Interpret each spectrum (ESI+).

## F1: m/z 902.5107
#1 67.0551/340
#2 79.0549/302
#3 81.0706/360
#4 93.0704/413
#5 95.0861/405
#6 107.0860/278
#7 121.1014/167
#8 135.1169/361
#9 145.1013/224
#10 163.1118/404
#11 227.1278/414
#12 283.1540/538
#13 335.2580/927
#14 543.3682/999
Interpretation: C45H76NO17+; most likely C45H72O17 as [M+NH4]+. No structure assigned. (p = 0.93). Collision energy 27.5.
Peak formulas, by exact mass: m/z 67.0551 C5H7+; m/z 79.0549 C6H7+; m/z 81.0706 C6H9+; m/z 93.0704 C7H9+; m/z 95.0861 C7H11+; m/z 107.0860 C8H11+; m/z 121.1014 C9H13+; m/z 135.1169 C10H15+; m/z 145.1013 C11H13+; m/z 163.1118 C11H15O+; m/z 227.1278 C12H19O4+; m/z 283.1540 C15H23O5+; m/z 543.3682 C33H51O6+

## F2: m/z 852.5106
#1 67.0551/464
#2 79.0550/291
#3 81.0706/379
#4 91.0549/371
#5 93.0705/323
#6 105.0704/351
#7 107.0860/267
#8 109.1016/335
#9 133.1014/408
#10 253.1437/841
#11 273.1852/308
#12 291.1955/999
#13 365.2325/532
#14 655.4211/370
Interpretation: C45H74NO14+; most likely C45H70O14 as [M+NH4]+. No structure assigned. (p = 0.90). Collision energy 27.5.
Peak formulas, by exact mass: m/z 67.0551 C5H7+; m/z 79.0550 C6H7+; m/z 81.0706 C6H9+; m/z 91.0549 C7H7+; m/z 93.0705 C7H9+; m/z 105.0704 C8H9+; m/z 107.0860 C8H11+; m/z 109.1016 C8H13+; m/z 133.1014 C10H13+; m/z 253.1437 C14H21O4+; m/z 273.1852 C18H25O2+; m/z 291.1955 C18H27O3+; m/z 365.2325 C21H33O5+; m/z 655.4211 C39H59O8+ loss of C6H15NO6

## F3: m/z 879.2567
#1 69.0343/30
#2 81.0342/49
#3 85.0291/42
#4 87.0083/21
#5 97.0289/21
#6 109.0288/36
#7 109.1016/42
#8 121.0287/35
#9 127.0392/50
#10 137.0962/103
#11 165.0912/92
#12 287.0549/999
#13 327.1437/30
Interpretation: Unassigned. Collision energy 27.5.

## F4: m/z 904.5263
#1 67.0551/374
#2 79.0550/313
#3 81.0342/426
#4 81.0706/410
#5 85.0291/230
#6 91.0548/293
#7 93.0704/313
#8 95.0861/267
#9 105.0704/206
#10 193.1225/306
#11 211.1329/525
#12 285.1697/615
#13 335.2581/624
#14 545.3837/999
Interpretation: C45H78NO17+; most likely C45H74O17 as [M+NH4]+. No structure assigned. (p = 0.97). Collision energy 27.5.
Peak formulas, by exact mass: m/z 67.0551 C5H7+; m/z 79.0550 C6H7+; m/z 81.0342 C5H5O+; m/z 81.0706 C6H9+; m/z 85.0291 C4H5O2+; m/z 91.0548 C7H7+; m/z 93.0704 C7H9+; m/z 95.0861 C7H11+; m/z 105.0704 C8H9+; m/z 193.1225 C12H17O2+; m/z 211.1329 C12H19O3+; m/z 285.1697 C15H25O5+; m/z 335.2581 C21H35O3+; m/z 545.3837 C33H53O6+

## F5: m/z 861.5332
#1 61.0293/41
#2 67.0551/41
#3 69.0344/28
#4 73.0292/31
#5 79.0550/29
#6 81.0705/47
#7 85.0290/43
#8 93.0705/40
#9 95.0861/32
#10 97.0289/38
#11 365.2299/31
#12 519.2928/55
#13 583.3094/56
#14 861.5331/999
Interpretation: C46H78NaO13+; most likely C46H78O13 as [M+Na]+. No structure assigned. (p = 0.93). Collision energy 27.5.
Peak formulas, by exact mass: m/z 61.0293 C2H5O2+; m/z 67.0551 C5H7+; m/z 69.0344 C4H5O+; m/z 73.0292 C3H5O2+; m/z 79.0550 C6H7+; m/z 81.0705 C6H9+; m/z 85.0290 C4H5O2+; m/z 93.0705 C7H9+; m/z 95.0861 C7H11+; m/z 97.0289 C5H5O2+; m/z 365.2299 C19H34NaO5+; m/z 519.2928 C27H44NaO8+; m/z 583.3094 C28H48NaO11+; m/z 861.5331 C46H78NaO13+ (precursor)

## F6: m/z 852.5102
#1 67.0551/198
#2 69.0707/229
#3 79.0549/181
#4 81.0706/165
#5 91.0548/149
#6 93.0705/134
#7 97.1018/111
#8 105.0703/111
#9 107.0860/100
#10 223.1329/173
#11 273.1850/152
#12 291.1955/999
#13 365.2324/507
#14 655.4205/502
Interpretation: C45H74NO14+; most likely C45H70O14 as [M+NH4]+. No structure assigned. (p = 0.92). Collision energy 27.5.
Peak formulas, by exact mass: m/z 67.0551 C5H7+; m/z 69.0707 C5H9+; m/z 79.0549 C6H7+; m/z 81.0706 C6H9+; m/z 91.0548 C7H7+; m/z 93.0705 C7H9+; m/z 97.1018 C7H13+; m/z 105.0703 C8H9+; m/z 107.0860 C8H11+; m/z 223.1329 C13H19O3+; m/z 273.1850 C18H25O2+; m/z 291.1955 C18H27O3+; m/z 365.2324 C21H33O5+; m/z 655.4205 C39H59O8+ loss of C6H15NO6

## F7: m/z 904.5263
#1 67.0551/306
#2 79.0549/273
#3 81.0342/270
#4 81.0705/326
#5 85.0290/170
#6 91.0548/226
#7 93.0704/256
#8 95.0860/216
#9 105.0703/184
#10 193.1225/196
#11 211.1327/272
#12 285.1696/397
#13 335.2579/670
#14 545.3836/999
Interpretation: C45H78NO17+; most likely C45H74O17 as [M+NH4]+. No structure assigned. (p = 0.97). Collision energy 27.5.
Peak formulas, by exact mass: m/z 67.0551 C5H7+; m/z 79.0549 C6H7+; m/z 81.0342 C5H5O+; m/z 81.0705 C6H9+; m/z 85.0290 C4H5O2+; m/z 91.0548 C7H7+; m/z 93.0704 C7H9+; m/z 95.0860 C7H11+; m/z 105.0703 C8H9+; m/z 193.1225 C12H17O2+; m/z 211.1327 C12H19O3+; m/z 285.1696 C15H25O5+; m/z 545.3836 C33H53O6+

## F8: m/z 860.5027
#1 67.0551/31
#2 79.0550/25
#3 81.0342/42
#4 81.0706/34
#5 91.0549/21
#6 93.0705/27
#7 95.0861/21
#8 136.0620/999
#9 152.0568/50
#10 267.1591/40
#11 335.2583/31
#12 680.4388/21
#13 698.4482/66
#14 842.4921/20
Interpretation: No confident match or formula. Collision energy 27.5.

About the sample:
Study organism: Sedum alfredii
Instrument: Q Exactive
Study: Reference metabolome of Sedum alfredii, several tissues, redundant spectra removed
